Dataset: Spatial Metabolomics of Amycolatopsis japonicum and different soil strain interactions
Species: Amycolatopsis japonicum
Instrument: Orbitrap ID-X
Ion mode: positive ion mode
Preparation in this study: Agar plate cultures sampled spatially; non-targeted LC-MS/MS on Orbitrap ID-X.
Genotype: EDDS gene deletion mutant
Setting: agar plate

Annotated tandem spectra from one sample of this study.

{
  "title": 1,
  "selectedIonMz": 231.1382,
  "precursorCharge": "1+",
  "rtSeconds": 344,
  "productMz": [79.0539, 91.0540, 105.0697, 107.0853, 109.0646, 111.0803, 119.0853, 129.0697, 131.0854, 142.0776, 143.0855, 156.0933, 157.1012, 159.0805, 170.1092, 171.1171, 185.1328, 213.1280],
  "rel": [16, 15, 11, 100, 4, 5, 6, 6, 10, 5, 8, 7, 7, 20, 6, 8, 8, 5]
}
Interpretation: Composition C15H19O2+; not identified further.
Peak assignments: 213.1280: C15H17O+ | 185.1328: C14H17+ | 171.1171: C13H15+ | 159.0805: C11H11O+ | 157.1012: C12H13+ | 143.0855: C11H11+ | 131.0854: C10H11+ | 129.0697: C10H9+ | 119.0853: C9H11+ | 111.0803: C7H11O+ | 109.0646: C7H9O+ | 107.0853: C8H11+ | 105.0697: C8H9+ | 91.0540: C7H7+ | 79.0539: C6H7+

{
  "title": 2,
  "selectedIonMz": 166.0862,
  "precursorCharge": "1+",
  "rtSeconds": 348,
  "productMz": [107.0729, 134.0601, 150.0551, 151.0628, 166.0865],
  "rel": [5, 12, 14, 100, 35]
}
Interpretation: Composition C9H12NO2+; not identified further.
Peak assignments: 166.0865: C9H12NO2+ precursor | 151.0628: C8H9NO2+• | 150.0551: C8H8NO2+ | 134.0601: C8H8NO+

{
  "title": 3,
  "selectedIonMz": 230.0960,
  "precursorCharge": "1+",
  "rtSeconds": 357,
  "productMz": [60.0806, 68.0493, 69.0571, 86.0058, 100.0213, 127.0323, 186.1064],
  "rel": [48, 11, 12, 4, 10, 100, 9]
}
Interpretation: [M+H]+ of Ergothioneine (C9H15N3O2S); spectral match. C[N+](C)(C)C(Cc1c[nH]c(=S)[nH]1)C(=O)[O-].
Peak assignments: 186.1064: C8H16N3S+ | 127.0323: C5H7N2S+ | 100.0213: C4H6NS+ | 86.0058: C3H4NS+ | 68.0493: C4H6N+ | 60.0806: C3H10N+ protonated trimethylamine

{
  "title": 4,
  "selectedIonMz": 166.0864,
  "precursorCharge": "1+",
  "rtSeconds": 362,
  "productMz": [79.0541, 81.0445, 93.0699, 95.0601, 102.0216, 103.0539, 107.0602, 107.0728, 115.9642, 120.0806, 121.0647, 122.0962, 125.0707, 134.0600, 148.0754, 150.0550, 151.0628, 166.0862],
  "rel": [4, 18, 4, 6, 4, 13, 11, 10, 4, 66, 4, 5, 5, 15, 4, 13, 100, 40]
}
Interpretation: Composition C9H12NO2+; not identified further.
Peak assignments: 166.0862: C9H12NO2+ precursor | 151.0628: C8H9NO2+• | 150.0550: C8H8NO2+ | 148.0754: C9H10NO+ | 134.0600: C8H8NO+ | 122.0962: C8H12N+ | 121.0647: C8H9O+ | 120.0806: C8H10N+ | 103.0539: C8H7+ | 93.0699: C7H9+ | 79.0541: C6H7+

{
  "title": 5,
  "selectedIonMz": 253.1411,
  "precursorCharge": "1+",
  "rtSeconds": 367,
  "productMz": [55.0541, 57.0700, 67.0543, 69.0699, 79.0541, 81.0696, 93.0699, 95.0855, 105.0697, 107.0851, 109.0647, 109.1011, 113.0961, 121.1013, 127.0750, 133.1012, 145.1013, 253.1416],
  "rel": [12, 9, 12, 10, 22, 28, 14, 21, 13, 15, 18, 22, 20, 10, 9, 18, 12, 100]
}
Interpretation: Composition C12H22NaO4+; not identified further. Another ion of the same compound would help confirm this.
Peak assignments: 253.1416: C12H22NaO4+ precursor | 145.1013: C11H13+ | 133.1012: C10H13+ | 127.0750: C7H11O2+ | 121.1013: C9H13+ | 113.0961: C7H13O+ | 109.1011: C8H13+ | 109.0647: C7H9O+ | 107.0851: C8H11+ | 105.0697: C8H9+ | 95.0855: C7H11+ | 93.0699: C7H9+ | 81.0696: C6H9+ | 79.0541: C6H7+ | 69.0699: C5H9+ | 67.0543: C5H7+ | 57.0700: C4H9+ | 55.0541: C4H7+

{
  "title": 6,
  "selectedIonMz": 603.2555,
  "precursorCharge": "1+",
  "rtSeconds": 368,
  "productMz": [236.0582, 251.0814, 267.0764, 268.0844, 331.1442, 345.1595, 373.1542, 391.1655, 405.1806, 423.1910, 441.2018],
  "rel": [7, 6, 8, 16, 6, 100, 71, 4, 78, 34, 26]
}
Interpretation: Ion C30H39N2O11+, likely [M+H]+ of C30H38N2O11; structure open.
Peak assignments: 441.2018: C24H29N2O6+ | 423.1910: C24H27N2O5+ | 405.1806: C24H25N2O4+ | 345.1595: C22H21N2O2+ | 331.1442: C21H19N2O2+ | 268.0844: C15H12N2O3+• | 267.0764: C15H11N2O3+ | 251.0814: C15H11N2O2+

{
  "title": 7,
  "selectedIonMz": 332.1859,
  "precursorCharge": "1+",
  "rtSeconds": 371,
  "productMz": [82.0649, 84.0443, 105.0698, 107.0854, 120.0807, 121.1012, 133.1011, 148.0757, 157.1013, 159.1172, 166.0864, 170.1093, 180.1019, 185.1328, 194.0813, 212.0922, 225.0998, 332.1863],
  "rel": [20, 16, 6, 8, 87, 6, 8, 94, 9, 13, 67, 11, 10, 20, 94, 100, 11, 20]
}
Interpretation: Composition C19H26NO4+; not identified further. Class: Carboxylic acids and derivatives.
Peak assignments: 332.1863: C19H26NO4+ precursor | 225.0998: C11H15NO4+• | 212.0922: C10H14NO4+ | 194.0813: C10H12NO3+ | 185.1328: C14H17+ | 180.1019: C10H14NO2+ | 170.1093: C13H14+• | 166.0864: C9H12NO2+ | 159.1172: C12H15+ | 157.1013: C12H13+ | 148.0757: C9H10NO+ | 133.1011: C10H13+ | 121.1012: C9H13+ | 120.0807: C8H10N+ | 107.0854: C8H11+ | 105.0698: C8H9+ | 84.0443: C4H6NO+ | 82.0649: C5H8N+

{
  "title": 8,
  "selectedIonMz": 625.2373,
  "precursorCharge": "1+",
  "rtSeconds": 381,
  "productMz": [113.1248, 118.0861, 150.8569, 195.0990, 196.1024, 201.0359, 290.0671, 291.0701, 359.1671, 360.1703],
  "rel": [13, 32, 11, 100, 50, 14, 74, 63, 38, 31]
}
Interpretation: Ion C30H38N2NaO11+, likely [M+Na]+ of C30H38N2O11; structure open. Another ion of the same compound would help confirm this.
Peak assignments: 360.1703: C22H25NaO3+• | 291.0701: C11H15O9+ | 290.0671: C15H11N2NaO3+• | 195.0990: C9H16NaO3+ | 118.0861: C5H12NO2+

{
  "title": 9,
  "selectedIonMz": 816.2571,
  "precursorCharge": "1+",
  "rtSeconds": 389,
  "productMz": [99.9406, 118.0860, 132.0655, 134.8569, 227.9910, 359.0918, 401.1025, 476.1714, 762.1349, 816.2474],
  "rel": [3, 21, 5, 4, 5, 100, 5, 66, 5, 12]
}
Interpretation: Unassigned.

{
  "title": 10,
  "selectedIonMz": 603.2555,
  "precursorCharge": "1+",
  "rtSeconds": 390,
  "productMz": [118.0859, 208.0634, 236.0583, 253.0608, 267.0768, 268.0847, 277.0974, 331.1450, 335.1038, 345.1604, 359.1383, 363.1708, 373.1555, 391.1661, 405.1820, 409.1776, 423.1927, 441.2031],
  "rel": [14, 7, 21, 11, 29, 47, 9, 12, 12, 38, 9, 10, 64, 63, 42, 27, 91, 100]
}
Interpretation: Ion C30H39N2O11+, likely [M+H]+ of C30H38N2O11; structure open.
Peak assignments: 441.2031: C24H29N2O6+ | 423.1927: C24H27N2O5+ | 405.1820: C24H25N2O4+ | 391.1661: C23H23N2O4+ | 363.1708: C22H23N2O3+ | 345.1604: C22H21N2O2+ | 331.1450: C21H19N2O2+ | 277.0974: C17H13N2O2+ | 268.0847: C15H12N2O3+• | 267.0768: C15H11N2O3+ | 253.0608: C14H9N2O3+ | 236.0583: C14H8N2O2+• | 118.0859: C5H12NO2+

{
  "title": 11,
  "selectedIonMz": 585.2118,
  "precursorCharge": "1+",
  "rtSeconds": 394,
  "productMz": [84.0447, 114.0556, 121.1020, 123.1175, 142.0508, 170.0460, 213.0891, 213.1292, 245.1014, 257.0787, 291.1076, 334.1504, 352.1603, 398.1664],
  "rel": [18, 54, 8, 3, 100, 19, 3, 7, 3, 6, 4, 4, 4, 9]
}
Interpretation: Unknown.

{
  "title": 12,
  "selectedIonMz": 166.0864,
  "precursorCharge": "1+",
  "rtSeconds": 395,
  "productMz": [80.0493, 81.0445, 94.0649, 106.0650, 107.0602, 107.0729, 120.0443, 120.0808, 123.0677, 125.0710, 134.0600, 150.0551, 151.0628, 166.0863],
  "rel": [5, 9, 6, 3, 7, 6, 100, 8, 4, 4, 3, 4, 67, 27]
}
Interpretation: Ion C9H12NO2+, likely [M+H]+ of C9H11NO2; structure open.
Candidates for C9H11NO2 [M+H]+, with the chance of each: 4-(Dimethylamino)benzoic acid, CN(C)c1ccc(C(=O)O)cc1: 0.10 | methyl 4-(methylamino)benzoate, CNc1ccc(C(=O)OC)cc1: 0.05 | not listed: 0.85
Peak assignments: 166.0863: C9H12NO2+ precursor | 151.0628: C8H9NO2+• | 150.0551: C8H8NO2+ | 120.0808: C8H10N+ | 120.0443: C7H6NO+ | 94.0649: C6H8N+ | 80.0493: C5H6N+

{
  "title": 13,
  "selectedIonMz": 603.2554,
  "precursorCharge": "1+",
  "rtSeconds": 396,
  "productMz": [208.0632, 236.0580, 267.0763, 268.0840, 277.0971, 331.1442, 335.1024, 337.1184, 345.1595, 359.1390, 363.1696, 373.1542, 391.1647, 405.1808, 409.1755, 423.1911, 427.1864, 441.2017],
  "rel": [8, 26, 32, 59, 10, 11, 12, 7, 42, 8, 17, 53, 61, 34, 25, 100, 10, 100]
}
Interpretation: Ion C30H39N2O11+, likely [M+H]+ of C30H38N2O11; structure open.
Peak assignments: 441.2017: C24H29N2O6+ | 427.1864: C23H27N2O6+ | 423.1911: C24H27N2O5+ | 409.1755: C23H25N2O5+ | 405.1808: C24H25N2O4+ | 391.1647: C23H23N2O4+ | 363.1696: C22H23N2O3+ | 345.1595: C22H21N2O2+ | 337.1184: C19H17N2O4+ | 335.1024: C19H15N2O4+ | 331.1442: C21H19N2O2+ | 277.0971: C17H13N2O2+ | 268.0840: C15H12N2O3+• | 267.0763: C15H11N2O3+ | 236.0580: C14H8N2O2+•

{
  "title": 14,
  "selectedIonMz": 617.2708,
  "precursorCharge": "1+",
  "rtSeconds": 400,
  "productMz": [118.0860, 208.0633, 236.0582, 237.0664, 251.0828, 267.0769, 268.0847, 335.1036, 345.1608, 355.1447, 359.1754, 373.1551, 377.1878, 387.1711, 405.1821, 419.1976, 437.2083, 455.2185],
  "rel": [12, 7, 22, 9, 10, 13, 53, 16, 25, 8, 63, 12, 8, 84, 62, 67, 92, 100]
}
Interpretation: Ion C31H41N2O11+, likely [M+H]+ of C31H40N2O11; structure open.
Peak assignments: 455.2185: C25H31N2O6+ | 437.2083: C25H29N2O5+ | 419.1976: C25H27N2O4+ | 405.1821: C24H25N2O4+ | 359.1754: C23H23N2O2+ | 345.1608: C22H21N2O2+ | 335.1036: C19H15N2O4+ | 268.0847: C15H12N2O3+• | 267.0769: C15H11N2O3+ | 237.0664: C14H9N2O2+ | 236.0582: C14H8N2O2+• | 118.0860: C5H12NO2+

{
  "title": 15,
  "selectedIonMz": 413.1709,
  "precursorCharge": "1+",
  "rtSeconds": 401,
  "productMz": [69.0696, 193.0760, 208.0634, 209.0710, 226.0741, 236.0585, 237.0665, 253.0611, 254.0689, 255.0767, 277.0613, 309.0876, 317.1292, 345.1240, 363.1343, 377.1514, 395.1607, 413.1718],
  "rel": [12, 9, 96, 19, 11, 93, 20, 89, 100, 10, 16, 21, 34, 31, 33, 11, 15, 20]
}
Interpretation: Ion C22H25N2O6+, likely [M+H]+ of C22H24N2O6; structure open.
Peak assignments: 413.1718: C22H25N2O6+ precursor | 395.1607: C22H23N2O5+ | 363.1343: C21H19N2O4+ | 345.1240: C21H17N2O3+ | 317.1292: C20H17N2O2+ | 309.0876: C17H13N2O4+ | 255.0767: C14H11N2O3+ | 254.0689: C14H10N2O3+• | 253.0611: C14H9N2O3+ | 237.0665: C14H9N2O2+ | 236.0585: C14H8N2O2+• | 226.0741: C13H10N2O2+• | 209.0710: C13H9N2O+ | 208.0634: C13H8N2O+• | 193.0760: C13H9N2+ | 69.0696: C5H9+

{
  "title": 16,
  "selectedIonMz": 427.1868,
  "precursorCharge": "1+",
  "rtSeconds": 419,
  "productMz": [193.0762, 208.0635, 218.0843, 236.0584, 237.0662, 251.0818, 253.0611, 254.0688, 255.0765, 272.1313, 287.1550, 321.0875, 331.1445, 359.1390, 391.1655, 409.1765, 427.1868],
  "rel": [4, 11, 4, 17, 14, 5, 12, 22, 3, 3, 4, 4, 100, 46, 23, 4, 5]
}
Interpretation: Composition C23H27N2O6+; not identified further.
Peak assignments: 427.1868: C23H27N2O6+ precursor | 391.1655: C23H23N2O4+ | 359.1390: C22H19N2O3+ | 331.1445: C21H19N2O2+ | 254.0688: C14H10N2O3+• | 253.0611: C14H9N2O3+ | 251.0818: C15H11N2O2+ | 237.0662: C14H9N2O2+ | 236.0584: C14H8N2O2+• | 208.0635: C13H8N2O+•

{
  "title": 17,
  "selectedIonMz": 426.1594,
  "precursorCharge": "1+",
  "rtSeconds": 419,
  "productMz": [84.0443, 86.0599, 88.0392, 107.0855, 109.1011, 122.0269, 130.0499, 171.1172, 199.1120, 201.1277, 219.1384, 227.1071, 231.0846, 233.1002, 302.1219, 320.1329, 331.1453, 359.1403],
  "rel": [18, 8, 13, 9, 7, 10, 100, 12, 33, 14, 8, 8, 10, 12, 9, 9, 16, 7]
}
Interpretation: Ion C20H28NO7S+, likely [M+H]+ of C20H27NO7S; structure open.
Peak assignments: 331.1453: C15H25NO5S+• | 302.1219: C17H20NO2S+ | 233.1002: C14H17OS+ | 231.0846: C14H15OS+ | 227.1071: C15H15O2+ | 219.1384: C14H19O2+ | 201.1277: C14H17O+ | 199.1120: C14H15O+ | 171.1172: C13H15+ | 130.0499: C5H8NO3+ | 122.0269: C3H8NO2S+ | 109.1011: C8H13+ | 107.0855: C8H11+ | 88.0392: C3H6NO2+ | 86.0599: C4H8NO+ | 84.0443: C4H6NO+

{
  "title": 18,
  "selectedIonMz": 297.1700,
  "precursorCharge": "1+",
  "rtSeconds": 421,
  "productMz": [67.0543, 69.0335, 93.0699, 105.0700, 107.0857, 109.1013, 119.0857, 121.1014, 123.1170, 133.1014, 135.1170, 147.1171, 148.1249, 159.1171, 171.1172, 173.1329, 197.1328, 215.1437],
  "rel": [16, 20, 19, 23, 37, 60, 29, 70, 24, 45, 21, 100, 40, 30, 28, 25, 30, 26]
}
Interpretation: Composition C16H25O5+; not identified further.
Peak assignments: 215.1437: C15H19O+ | 197.1328: C15H17+ | 173.1329: C13H17+ | 171.1172: C13H15+ | 159.1171: C12H15+ | 148.1249: C11H16+• | 147.1171: C11H15+ | 135.1170: C10H15+ | 133.1014: C10H13+ | 123.1170: C9H15+ | 121.1014: C9H13+ | 119.0857: C9H11+ | 109.1013: C8H13+ | 107.0857: C8H11+ | 105.0700: C8H9+ | 93.0699: C7H9+ | 69.0335: C4H5O+ | 67.0543: C5H7+

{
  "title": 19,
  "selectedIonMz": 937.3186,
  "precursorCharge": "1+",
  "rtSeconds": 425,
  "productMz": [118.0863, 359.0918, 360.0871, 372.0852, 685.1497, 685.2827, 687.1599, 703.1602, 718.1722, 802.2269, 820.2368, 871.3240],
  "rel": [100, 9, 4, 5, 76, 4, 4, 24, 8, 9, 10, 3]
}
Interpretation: Not annotated.

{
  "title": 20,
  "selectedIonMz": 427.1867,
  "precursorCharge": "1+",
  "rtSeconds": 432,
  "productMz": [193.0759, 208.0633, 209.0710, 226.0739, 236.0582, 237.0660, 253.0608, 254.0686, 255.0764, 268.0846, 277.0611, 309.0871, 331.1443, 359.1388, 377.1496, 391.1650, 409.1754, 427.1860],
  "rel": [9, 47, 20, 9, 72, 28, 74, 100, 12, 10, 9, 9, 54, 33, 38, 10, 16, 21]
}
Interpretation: Ion C23H27N2O6+, likely [M+H]+ of C23H26N2O6; structure open.
Peak assignments: 427.1860: C23H27N2O6+ precursor | 409.1754: C23H25N2O5+ | 391.1650: C23H23N2O4+ | 377.1496: C22H21N2O4+ | 359.1388: C22H19N2O3+ | 331.1443: C21H19N2O2+ | 309.0871: C17H13N2O4+ | 255.0764: C14H11N2O3+ | 254.0686: C14H10N2O3+• | 253.0608: C14H9N2O3+ | 237.0660: C14H9N2O2+ | 236.0582: C14H8N2O2+• | 209.0710: C13H9N2O+ | 208.0633: C13H8N2O+• | 193.0759: C13H9N2+

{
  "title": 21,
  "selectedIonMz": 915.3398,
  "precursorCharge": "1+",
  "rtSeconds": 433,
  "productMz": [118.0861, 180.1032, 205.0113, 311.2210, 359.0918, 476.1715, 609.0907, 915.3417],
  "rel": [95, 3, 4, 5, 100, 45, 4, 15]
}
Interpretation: Unknown.

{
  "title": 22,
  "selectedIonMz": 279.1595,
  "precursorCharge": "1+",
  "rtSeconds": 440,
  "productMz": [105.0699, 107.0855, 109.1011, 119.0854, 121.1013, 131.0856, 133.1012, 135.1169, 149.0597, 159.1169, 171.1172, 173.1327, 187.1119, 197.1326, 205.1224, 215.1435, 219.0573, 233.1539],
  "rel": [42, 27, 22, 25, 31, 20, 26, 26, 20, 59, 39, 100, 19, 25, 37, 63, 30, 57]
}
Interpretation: Ion C16H23O4+, likely [M+H]+ of C16H22O4; structure open.
Peak assignments: 233.1539: C15H21O2+ | 215.1435: C15H19O+ | 205.1224: C13H17O2+ | 197.1326: C15H17+ | 187.1119: C13H15O+ | 173.1327: C13H17+ | 171.1172: C13H15+ | 159.1169: C12H15+ | 149.0597: C9H9O2+ | 135.1169: C10H15+ | 133.1012: C10H13+ | 131.0856: C10H11+ | 121.1013: C9H13+ | 119.0854: C9H11+ | 109.1011: C8H13+ | 107.0855: C8H11+ | 105.0699: C8H9+

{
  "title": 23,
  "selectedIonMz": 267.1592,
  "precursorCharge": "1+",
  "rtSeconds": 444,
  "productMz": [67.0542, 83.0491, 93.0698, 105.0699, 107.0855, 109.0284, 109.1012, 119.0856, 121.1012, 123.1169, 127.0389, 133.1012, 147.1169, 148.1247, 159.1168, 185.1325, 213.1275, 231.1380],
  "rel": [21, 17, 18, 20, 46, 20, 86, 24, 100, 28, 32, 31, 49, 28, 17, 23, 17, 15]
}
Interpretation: Composition C15H23O4+; not identified further.
Peak assignments: 231.1380: C15H19O2+ | 213.1275: C15H17O+ | 185.1325: C14H17+ | 159.1168: C12H15+ | 148.1247: C11H16+• | 147.1169: C11H15+ | 133.1012: C10H13+ | 127.0389: C6H7O3+ | 123.1169: C9H15+ | 121.1012: C9H13+ | 119.0856: C9H11+ | 109.1012: C8H13+ | 109.0284: C6H5O2+ | 107.0855: C8H11+ | 105.0699: C8H9+ | 93.0698: C7H9+ | 83.0491: C5H7O+ | 67.0542: C5H7+

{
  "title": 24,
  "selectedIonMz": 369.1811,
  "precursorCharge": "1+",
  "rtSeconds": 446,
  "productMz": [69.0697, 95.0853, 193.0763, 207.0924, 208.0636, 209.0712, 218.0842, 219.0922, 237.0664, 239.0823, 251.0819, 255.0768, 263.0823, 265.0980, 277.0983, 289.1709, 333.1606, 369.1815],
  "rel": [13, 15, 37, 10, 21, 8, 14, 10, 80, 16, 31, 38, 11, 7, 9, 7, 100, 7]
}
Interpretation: Ion C21H25N2O4+, likely [M+H]+ of C21H24N2O4; structure open.
Peak assignments: 369.1815: C21H25N2O4+ precursor | 333.1606: C21H21N2O2+ | 265.0980: C16H13N2O2+ | 255.0768: C14H11N2O3+ | 251.0819: C15H11N2O2+ | 239.0823: C14H11N2O2+ | 237.0664: C14H9N2O2+ | 219.0922: C15H11N2+ | 218.0842: C15H10N2+• | 209.0712: C13H9N2O+ | 208.0636: C13H8N2O+• | 207.0924: C14H11N2+ | 193.0763: C13H9N2+ | 95.0853: C7H11+ | 69.0697: C5H9+

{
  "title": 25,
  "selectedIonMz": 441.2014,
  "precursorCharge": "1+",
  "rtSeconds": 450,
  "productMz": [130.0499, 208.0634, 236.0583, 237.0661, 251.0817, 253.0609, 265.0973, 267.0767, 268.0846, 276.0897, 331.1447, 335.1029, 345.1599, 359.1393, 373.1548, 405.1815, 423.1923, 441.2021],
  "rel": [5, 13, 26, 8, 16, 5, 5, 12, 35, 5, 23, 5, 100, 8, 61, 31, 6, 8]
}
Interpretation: Composition C24H29N2O6+; not identified further. May be an in-source fragment.
Peak assignments: 441.2021: C24H29N2O6+ precursor | 423.1923: C24H27N2O5+ | 405.1815: C24H25N2O4+ | 373.1548: C23H21N2O3+ | 359.1393: C22H19N2O3+ | 345.1599: C22H21N2O2+ | 331.1447: C21H19N2O2+ | 268.0846: C15H12N2O3+• | 267.0767: C15H11N2O3+ | 265.0973: C16H13N2O2+ | 253.0609: C14H9N2O3+ | 251.0817: C15H11N2O2+ | 237.0661: C14H9N2O2+ | 236.0583: C14H8N2O2+• | 208.0634: C13H8N2O+• | 130.0499: C5H8NO3+

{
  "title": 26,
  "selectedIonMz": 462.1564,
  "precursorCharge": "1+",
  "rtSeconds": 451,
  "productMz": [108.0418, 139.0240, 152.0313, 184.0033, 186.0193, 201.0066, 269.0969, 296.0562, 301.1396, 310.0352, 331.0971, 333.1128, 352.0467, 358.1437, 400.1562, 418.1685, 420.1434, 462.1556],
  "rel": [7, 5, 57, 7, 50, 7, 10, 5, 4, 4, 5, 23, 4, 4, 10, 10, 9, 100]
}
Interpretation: Ion C21H29NNaO7S+, likely [M+Na]+ of C21H29NO7S; structure open.
Peak assignments: 462.1556: C21H29NNaO7S+ precursor | 400.1562: C20H27NNaO4S+ | 358.1437: C18H25NNaO3S+ | 352.0467: C13H15NNaO7S+ | 333.1128: C16H22NaO4S+ | 331.0971: C16H20NaO4S+ | 310.0352: C11H13NNaO6S+ | 296.0562: C11H15NNaO5S+ | 269.0969: C15H18NaOS+ | 201.0066: C4H9O7S+ | 152.0313: C5H7NNaO3+ | 139.0240: C3H7O6+ | 108.0418: C4H7NNaO+

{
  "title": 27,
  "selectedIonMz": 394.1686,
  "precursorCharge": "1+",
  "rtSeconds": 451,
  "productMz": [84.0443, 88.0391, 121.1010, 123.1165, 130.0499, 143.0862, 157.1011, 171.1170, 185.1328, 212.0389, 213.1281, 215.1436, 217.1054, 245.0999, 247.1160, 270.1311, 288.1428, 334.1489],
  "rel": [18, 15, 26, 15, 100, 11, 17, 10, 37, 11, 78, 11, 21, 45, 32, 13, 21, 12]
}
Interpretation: Composition C20H28NO5S+; not identified further.
Peak assignments: 270.1311: C17H20NS+ | 247.1160: C15H19OS+ | 245.0999: C15H17OS+ | 217.1054: C14H17S+ | 215.1436: C15H19O+ | 213.1281: C15H17O+ | 185.1328: C14H17+ | 171.1170: C13H15+ | 157.1011: C12H13+ | 143.0862: C11H11+ | 130.0499: C5H8NO3+ | 123.1165: C9H15+ | 121.1010: C9H13+ | 88.0391: C3H6NO2+ | 84.0443: C4H6NO+

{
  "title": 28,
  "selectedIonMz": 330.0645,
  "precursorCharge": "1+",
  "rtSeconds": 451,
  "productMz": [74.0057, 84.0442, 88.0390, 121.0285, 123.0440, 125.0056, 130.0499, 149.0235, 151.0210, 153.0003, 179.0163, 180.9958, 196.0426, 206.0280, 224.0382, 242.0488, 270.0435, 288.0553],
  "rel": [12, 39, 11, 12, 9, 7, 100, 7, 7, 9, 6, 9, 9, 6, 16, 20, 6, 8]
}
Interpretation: Ion C13H16NO7S+, likely [M+H]+ of C13H15NO7S; structure open. Class: Carboxylic acids and derivatives.
Peak assignments: 270.0435: C11H12NO5S+ | 242.0488: C10H12NO4S+ | 224.0382: C10H10NO3S+ | 196.0426: C9H10NO2S+ | 180.9958: C8H5O3S+ | 179.0163: C9H7O2S+ | 153.0003: C7H5O2S+ | 151.0210: C8H7OS+ | 149.0235: C8H5O3+ | 130.0499: C5H8NO3+ | 125.0056: C6H5OS+ | 123.0440: C7H7O2+ | 121.0285: C7H5O2+ | 88.0390: C3H6NO2+ | 84.0442: C4H6NO+ | 74.0057: C2H4NS+

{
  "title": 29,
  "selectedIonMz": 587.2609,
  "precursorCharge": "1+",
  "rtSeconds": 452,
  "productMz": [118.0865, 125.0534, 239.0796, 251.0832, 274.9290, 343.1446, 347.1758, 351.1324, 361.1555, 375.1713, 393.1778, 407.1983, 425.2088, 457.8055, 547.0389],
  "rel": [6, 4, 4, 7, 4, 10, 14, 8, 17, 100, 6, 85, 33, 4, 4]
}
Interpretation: Ion C30H39N2O10+, likely [M+H]+ of C30H38N2O10; structure open.
Peak assignments: 375.1713: C23H23N2O3+ | 361.1555: C22H21N2O3+ | 347.1758: C22H23N2O2+ | 118.0865: C5H12NO2+
